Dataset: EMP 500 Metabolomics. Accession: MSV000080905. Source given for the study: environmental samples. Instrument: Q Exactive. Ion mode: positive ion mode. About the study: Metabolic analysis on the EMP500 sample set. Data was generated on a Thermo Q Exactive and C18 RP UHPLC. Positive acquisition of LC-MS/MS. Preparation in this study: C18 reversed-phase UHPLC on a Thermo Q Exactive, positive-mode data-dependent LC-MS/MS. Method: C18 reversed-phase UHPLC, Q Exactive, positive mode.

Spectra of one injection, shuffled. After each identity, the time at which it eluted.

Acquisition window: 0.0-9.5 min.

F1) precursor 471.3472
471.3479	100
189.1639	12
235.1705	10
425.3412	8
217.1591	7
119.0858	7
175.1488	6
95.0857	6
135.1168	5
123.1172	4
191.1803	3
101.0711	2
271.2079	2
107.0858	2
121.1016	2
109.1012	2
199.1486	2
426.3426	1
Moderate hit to enoxolone, CC1(C(=O)O)CCC2(C)CCC3(C)C(=CC(=O)C4C5(C)CCC(O)C(C)(C)C5CCC43C)C2C1; C30H46O4 as [M+H]+. The formula is firmer than the structure. Alternative with the same formula: CC1(C(=O)O)CCC2(C)CCC3(C)C(=C2C1)CC(=O)C1C2(C)CCC(O)C(C)(C)C2CCC13C. Compound class: Prenol lipids. tR 267 s.
Peaks:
95.0857 C7H11+
107.0858 C8H11+
109.1012 C8H13+
119.0858 C9H11+
121.1016 C9H13+
123.1172 C9H15+
135.1168 C10H15+
175.1488 C13H19+
189.1639 C14H21+
191.1803 C14H23+
199.1486 C15H19+
217.1591 C15H21O+
235.1705 C15H23O2+
425.3412 C29H45O2+ loss of CH2O2
471.3479 C30H47O4+ (precursor)

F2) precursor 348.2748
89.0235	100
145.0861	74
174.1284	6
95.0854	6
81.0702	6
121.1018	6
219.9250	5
Ion formula C18H38NO5+; adduct and structure open. tR 299 s.
Peaks:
81.0702 C6H9+
89.0235 C3H5O3+
95.0854 C7H11+
121.1018 C9H13+
145.0861 C7H13O3+
174.1284 C12H16N+

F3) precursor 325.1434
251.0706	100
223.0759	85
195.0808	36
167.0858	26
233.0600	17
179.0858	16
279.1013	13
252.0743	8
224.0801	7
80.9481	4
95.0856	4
Likely formula C20H20O4 ([M+H]+, ion C20H21O4+). tR 261 s.
Peaks:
167.0858 C13H11+
179.0858 C14H11+
195.0808 C14H11O+
223.0759 C15H11O2+
251.0706 C16H11O3+ loss of C4H10O
279.1013 C18H15O3+ loss of C2H6O

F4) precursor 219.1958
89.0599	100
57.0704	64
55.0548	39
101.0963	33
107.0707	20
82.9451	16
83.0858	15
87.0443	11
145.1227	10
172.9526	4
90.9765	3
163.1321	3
Ion formula C12H27O3+; adduct and structure open. Class: Organooxygen compounds. tR 245 s.
Peaks:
55.0548 C4H7+
57.0704 C4H9+
83.0858 C6H11+
87.0443 C4H7O2+
101.0963 C6H13O+
107.0707 C4H11O3+
145.1227 C8H17O2+ loss of C4H10O

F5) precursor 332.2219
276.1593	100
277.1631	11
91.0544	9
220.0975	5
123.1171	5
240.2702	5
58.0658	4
Ion formula C20H30NO3+; adduct and structure open. tR 254 s.
Peaks:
91.0544 C7H7+
123.1171 C9H15+
220.0975 C12H14NO3+
276.1593 C16H22NO3+ loss of C4H8

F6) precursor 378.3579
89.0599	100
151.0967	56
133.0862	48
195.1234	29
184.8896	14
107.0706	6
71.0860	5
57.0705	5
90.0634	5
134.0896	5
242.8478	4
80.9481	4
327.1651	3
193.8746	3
Likely formula C21H44O4 ([M+NH4]+, ion C21H48NO4+). Class: Organooxygen compounds. tR 309 s.
Possible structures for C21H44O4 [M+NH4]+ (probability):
2-[2-(2-pentadecoxyethoxy)ethoxy]ethanol, CCCCCCCCCCCCCCCOCCOCCOCCO, p=0.48
other, p=0.52
Peaks:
57.0705 C4H9+
71.0860 C5H11+
107.0706 C4H11O3+
151.0967 C6H15O4+

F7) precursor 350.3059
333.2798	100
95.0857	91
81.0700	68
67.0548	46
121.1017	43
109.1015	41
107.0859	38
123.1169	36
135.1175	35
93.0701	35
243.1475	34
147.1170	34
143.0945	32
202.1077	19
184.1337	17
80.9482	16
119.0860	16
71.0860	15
Ion formula C22H40NO2+; adduct and structure open. tR 259 s.
Peaks:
67.0548 C5H7+
71.0860 C5H11+
81.0700 C6H9+
93.0701 C7H9+
95.0857 C7H11+
107.0859 C8H11+
109.1015 C8H13+
119.0860 C9H11+
121.1017 C9H13+
123.1169 C9H15+
135.1175 C10H15+
147.1170 C11H15+
184.1337 C10H18NO2+
333.2798 C22H37O2+ loss of NH3

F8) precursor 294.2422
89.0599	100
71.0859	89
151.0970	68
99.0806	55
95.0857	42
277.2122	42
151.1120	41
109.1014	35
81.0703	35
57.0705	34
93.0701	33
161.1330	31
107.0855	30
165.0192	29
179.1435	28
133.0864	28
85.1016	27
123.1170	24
Ion formula C18H32NO2+; adduct and structure open. tR 247 s.
Peaks:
57.0705 C4H9+
71.0859 C5H11+
81.0703 C6H9+
85.1016 C6H13+
93.0701 C7H9+
95.0857 C7H11+
99.0806 C6H11O+
107.0855 C8H11+
109.1014 C8H13+
123.1170 C9H15+
151.1120 C10H15O+
161.1330 C12H17+
179.1435 C12H19O+

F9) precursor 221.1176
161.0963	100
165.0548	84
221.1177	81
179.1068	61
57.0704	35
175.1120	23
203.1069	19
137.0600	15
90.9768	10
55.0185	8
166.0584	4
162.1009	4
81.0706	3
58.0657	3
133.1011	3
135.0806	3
Ion formula C13H17O3+; adduct and structure open. tR 267 s.
Peaks:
55.0185 C3H3O+
57.0704 C4H9+
137.0600 C8H9O2+ loss of C5H8O
161.0963 C11H13O+ loss of C2H4O2
165.0548 C9H9O3+ loss of C4H8
175.1120 C12H15O+ loss of CH2O2
179.1068 C11H15O2+ loss of C2H2O
203.1069 C13H15O2+ loss of H2O
221.1177 C13H17O3+ (precursor)

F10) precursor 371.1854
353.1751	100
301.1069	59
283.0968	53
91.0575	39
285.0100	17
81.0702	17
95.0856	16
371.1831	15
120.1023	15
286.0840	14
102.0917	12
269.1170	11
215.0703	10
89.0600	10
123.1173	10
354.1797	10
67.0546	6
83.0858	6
Ion formula C22H27O5+; adduct and structure open. tR 278 s.
Peaks:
67.0546 C5H7+
81.0702 C6H9+
83.0858 C6H11+
95.0856 C7H11+
123.1173 C9H15+
215.0703 C13H11O3+
269.1170 C17H17O3+
283.0968 C17H15O4+ loss of C5H12O
286.0840 C16H14O5+•
301.1069 C17H17O5+ loss of C5H10
353.1751 C22H25O4+ loss of H2O
371.1831 C22H27O5+ (precursor)

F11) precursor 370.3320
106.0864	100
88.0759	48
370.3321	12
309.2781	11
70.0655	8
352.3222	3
Level 3: C22H43NO3 | [M+H]+ | FA 18:1 amide of diethanolamine or isomer. tR 302 s.
Peaks:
70.0655 C4H8N+
88.0759 C4H10NO+
106.0864 C4H12NO2+
309.2781 C20H37O2+ loss of C2H7NO
352.3222 C22H42NO2+ loss of H2O
370.3321 C22H44NO3+ (precursor)

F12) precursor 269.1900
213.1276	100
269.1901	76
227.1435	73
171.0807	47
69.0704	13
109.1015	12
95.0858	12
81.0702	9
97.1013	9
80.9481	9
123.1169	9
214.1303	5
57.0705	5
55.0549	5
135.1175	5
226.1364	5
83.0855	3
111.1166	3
Ion formula C19H25O+; adduct and structure open. tR 292 s.
Possible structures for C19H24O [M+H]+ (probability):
CC1CCCC2(C)C1=CC(=O)c1cc(C(C)C)ccc12, p=0.10
other, p=0.90
Peaks:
55.0549 C4H7+
57.0705 C4H9+
69.0704 C5H9+
81.0702 C6H9+
95.0858 C7H11+
97.1013 C7H13+
109.1015 C8H13+
123.1169 C9H15+
135.1175 C10H15+
171.0807 C12H11O+ loss of C7H14
213.1276 C15H17O+ loss of C4H8
227.1435 C16H19O+ loss of C3H6
269.1901 C19H25O+ (precursor)

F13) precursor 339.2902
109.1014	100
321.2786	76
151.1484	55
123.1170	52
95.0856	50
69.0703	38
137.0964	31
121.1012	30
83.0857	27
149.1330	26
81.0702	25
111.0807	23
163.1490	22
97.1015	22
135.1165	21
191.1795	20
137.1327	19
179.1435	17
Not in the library, but it fragments like FA 18:2 offset by +58.0419 = +C3H6O. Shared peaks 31, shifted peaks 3. Likely C21H38O3, observed as [M+H]+. The formula is firmer than the structure. tR 295 s.
Peaks:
69.0703 C5H9+
81.0702 C6H9+
83.0857 C6H11+
95.0856 C7H11+
97.1015 C7H13+
109.1014 C8H13+
111.0807 C7H11O+
121.1012 C9H13+
123.1170 C9H15+
135.1165 C10H15+
137.0964 C9H13O+
137.1327 C10H17+
149.1330 C11H17+
151.1484 C11H19+
163.1490 C12H19+
179.1435 C12H19O+
321.2786 C21H37O2+ loss of H2O

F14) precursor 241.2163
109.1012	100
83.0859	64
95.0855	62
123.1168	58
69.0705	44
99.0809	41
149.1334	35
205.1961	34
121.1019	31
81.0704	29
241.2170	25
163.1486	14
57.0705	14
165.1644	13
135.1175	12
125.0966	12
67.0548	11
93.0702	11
Likely formula C15H28O2 ([M+H]+, ion C15H29O2+). tR 255 s.
Peaks:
57.0705 C4H9+
67.0548 C5H7+
69.0705 C5H9+
81.0704 C6H9+
83.0859 C6H11+
93.0702 C7H9+
95.0855 C7H11+
99.0809 C6H11O+
109.1012 C8H13+
121.1019 C9H13+
123.1168 C9H15+
125.0966 C8H13O+
163.1486 C12H19+ loss of C3H10O2
165.1644 C12H21+ loss of C3H8O2
205.1961 C15H25+ loss of 2 H2O
241.2170 C15H29O2+ (precursor)

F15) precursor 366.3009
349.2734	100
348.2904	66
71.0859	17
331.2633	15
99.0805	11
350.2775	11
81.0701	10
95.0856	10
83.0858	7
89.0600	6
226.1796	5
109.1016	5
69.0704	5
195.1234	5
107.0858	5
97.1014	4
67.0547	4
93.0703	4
Ion formula C22H40NO3+; adduct and structure open. tR 276 s.
Peaks:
67.0547 C5H7+
69.0704 C5H9+
71.0859 C5H11+
81.0701 C6H9+
83.0858 C6H11+
95.0856 C7H11+
97.1014 C7H13+
99.0805 C6H11O+
107.0858 C8H11+
109.1016 C8H13+
226.1796 C13H24NO2+
331.2633 C22H35O2+ loss of H2O + NH3
348.2904 C22H38NO2+ loss of H2O
349.2734 C22H37O3+ loss of NH3

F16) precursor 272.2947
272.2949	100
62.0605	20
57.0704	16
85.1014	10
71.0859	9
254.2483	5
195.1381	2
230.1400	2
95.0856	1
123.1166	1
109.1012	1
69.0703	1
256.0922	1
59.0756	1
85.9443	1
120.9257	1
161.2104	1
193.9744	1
Likely formula C17H37NO ([M+H]+, ion C17H38NO+). tR 243 s.
Possible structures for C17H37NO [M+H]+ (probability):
CCCCCCCCCCCCCC(C)NCCO (in silico), p=0.12
2-pentadecoxyethanamine, CCCCCCCCCCCCCCCOCCN, p=0.10
other, p=0.78
Peaks:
57.0704 C4H9+
62.0605 C2H8NO+
69.0703 C5H9+
71.0859 C5H11+
85.1014 C6H13+
95.0856 C7H11+
109.1012 C8H13+
123.1166 C9H15+
272.2949 C17H38NO+ (precursor)

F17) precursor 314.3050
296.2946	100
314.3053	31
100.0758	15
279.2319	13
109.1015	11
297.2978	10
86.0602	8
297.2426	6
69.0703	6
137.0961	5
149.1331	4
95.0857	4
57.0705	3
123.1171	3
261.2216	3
Likely formula C19H39NO2 ([M+H]+, ion C19H40NO2+). tR 259 s.
Peaks:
69.0703 C5H9+
86.0602 C4H8NO+
100.0758 C5H10NO+
109.1015 C8H13+
137.0961 C9H13O+
149.1331 C11H17+
296.2946 C19H38NO+ loss of H2O
314.3053 C19H40NO2+ (precursor)

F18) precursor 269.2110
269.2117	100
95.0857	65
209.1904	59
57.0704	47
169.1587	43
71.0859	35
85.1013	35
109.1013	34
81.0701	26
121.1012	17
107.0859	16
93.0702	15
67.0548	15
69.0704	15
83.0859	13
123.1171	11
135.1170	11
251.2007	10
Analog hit: 8-hydroxy-8-(3-octyloxiran-2-yl)octanoic acid | CCCCCCCCC1OC1C(O)CCCCCCC(=O)O | [M+H-H2O]+ | delta -28.0313 | -C2H4. (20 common, 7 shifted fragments) That gives C16H29O3+. The formula is firmer than the structure. tR 249 s.
Peaks:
57.0704 C4H9+
67.0548 C5H7+
69.0704 C5H9+
71.0859 C5H11+
81.0701 C6H9+
83.0859 C6H11+
85.1013 C6H13+
93.0702 C7H9+
95.0857 C7H11+
107.0859 C8H11+
109.1013 C8H13+
121.1012 C9H13+
123.1171 C9H15+
135.1170 C10H15+
251.2007 C16H27O2+ loss of H2O
269.2117 C16H29O3+ (precursor)

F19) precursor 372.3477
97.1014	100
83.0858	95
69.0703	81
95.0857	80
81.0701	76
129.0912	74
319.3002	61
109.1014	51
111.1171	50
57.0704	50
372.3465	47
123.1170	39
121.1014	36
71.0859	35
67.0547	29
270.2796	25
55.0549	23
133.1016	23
Ion formula C22H46NO3+; adduct and structure open. tR 268 s.
Peaks:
55.0549 C4H7+
57.0704 C4H9+
67.0547 C5H7+
69.0703 C5H9+
71.0859 C5H11+
81.0701 C6H9+
83.0858 C6H11+
95.0857 C7H11+
97.1014 C7H13+
109.1014 C8H13+
111.1171 C8H15+
121.1014 C9H13+
123.1170 C9H15+
129.0912 C7H13O2+
133.1016 C10H13+
270.2796 C17H36NO+
319.3002 C22H39O+ loss of 2 H2O + NH3
372.3465 C22H46NO3+ (precursor)

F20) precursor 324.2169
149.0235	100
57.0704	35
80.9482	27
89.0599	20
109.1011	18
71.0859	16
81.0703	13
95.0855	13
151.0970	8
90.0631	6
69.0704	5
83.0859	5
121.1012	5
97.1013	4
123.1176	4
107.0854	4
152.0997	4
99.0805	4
Ion formula C18H30NO4+; adduct and structure open. Class: Benzene and substituted derivatives. tR 280 s.
Possible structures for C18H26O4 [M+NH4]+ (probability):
Dipentyl phthalate, CCCCCOC(=O)c1ccccc1C(=O)OCCCCC, p=0.10
other, p=0.90
Peaks:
57.0704 C4H9+
69.0704 C5H9+
71.0859 C5H11+
81.0703 C6H9+
83.0859 C6H11+
95.0855 C7H11+
97.1013 C7H13+
107.0854 C8H11+
109.1011 C8H13+
121.1012 C9H13+
123.1176 C9H15+
149.0235 C8H5O3+
151.0970 C6H15O4+

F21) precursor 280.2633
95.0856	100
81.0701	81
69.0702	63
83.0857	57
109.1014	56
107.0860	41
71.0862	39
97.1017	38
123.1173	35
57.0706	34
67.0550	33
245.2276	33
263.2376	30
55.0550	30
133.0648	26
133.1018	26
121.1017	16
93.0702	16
Ion formula C18H34NO+; adduct and structure open. Class: Fatty Acyls. tR 247 s.
Peaks:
55.0550 C4H7+
57.0706 C4H9+
67.0550 C5H7+
69.0702 C5H9+
71.0862 C5H11+
81.0701 C6H9+
83.0857 C6H11+
93.0702 C7H9+
95.0856 C7H11+
97.1017 C7H13+
107.0860 C8H11+
109.1014 C8H13+
121.1017 C9H13+
123.1173 C9H15+
133.1018 C10H13+
245.2276 C18H29+ loss of H2O + NH3
263.2376 C18H31O+ loss of NH3

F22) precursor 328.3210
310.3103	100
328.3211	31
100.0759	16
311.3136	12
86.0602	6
Likely formula C20H41NO2 ([M+H]+, ion C20H42NO2+). tR 274 s.
Peaks:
86.0602 C4H8NO+
100.0759 C5H10NO+
310.3103 C20H40NO+ loss of H2O
328.3211 C20H42NO2+ (precursor)

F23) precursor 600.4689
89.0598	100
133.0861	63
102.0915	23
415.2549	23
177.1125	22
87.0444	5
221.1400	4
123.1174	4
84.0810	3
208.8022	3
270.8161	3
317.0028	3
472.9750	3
Ion formula C30H66NO10+; adduct and structure open. Class: Organooxygen compounds. tR 289 s.
Peaks:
87.0444 C4H7O2+
89.0598 C4H9O2+
133.0861 C6H13O3+
177.1125 C8H17O4+
415.2549 C18H39O10+

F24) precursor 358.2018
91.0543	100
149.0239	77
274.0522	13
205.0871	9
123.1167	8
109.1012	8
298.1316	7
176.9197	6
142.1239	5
Ion formula C21H28NO4+; adduct and structure open. Class: Benzene and substituted derivatives. tR 278 s.
Peaks:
91.0543 C7H7+
109.1012 C8H13+
123.1167 C9H15+
149.0239 C8H5O3+
205.0871 C12H13O3+

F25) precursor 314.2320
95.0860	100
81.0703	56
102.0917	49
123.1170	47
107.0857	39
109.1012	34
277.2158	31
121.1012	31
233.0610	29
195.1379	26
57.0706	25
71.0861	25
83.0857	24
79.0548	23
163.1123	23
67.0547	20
Ion formula C17H32NO4+; adduct and structure open. tR 239 s.
Peaks:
57.0706 C4H9+
67.0547 C5H7+
71.0861 C5H11+
79.0548 C6H7+
81.0703 C6H9+
83.0857 C6H11+
95.0860 C7H11+
107.0857 C8H11+
109.1012 C8H13+
121.1012 C9H13+
123.1170 C9H15+
163.1123 C11H15O+
195.1379 C12H19O2+

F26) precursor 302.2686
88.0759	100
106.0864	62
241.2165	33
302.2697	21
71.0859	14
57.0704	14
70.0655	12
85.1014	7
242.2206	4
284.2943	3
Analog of Lauryl diethanolamide (CCCCCCCCCCCC(=O)N(CCO)CCO); mass difference +14.0157, +CH2. (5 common, 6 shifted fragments) Likely C17H35NO3, observed as [M+H]+. Suggests one more CH2 (methylated form or homolog). Treat the relationship as a lead only. tR 241 s.
Peaks:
57.0704 C4H9+
70.0655 C4H8N+
71.0859 C5H11+
85.1014 C6H13+
88.0759 C4H10NO+
106.0864 C4H12NO2+
241.2165 C15H29O2+ loss of C2H7NO
302.2697 C17H36NO3+ (precursor)

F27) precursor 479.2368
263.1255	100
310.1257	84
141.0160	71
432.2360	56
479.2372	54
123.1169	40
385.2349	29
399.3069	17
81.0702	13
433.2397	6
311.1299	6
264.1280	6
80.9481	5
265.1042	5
Likely formula C22H36N2O8 ([M+Na]+, ion C22H36N2NaO8+). Class: Prenol lipids. tR 293 s.
Peaks:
81.0702 C6H9+
123.1169 C9H15+
141.0160 C4H6NaO4+
310.1257 C13H21NNaO6+
385.2349 C19H33N2O6+ loss of C3H3NaO2
479.2372 C22H36N2NaO8+ (precursor)
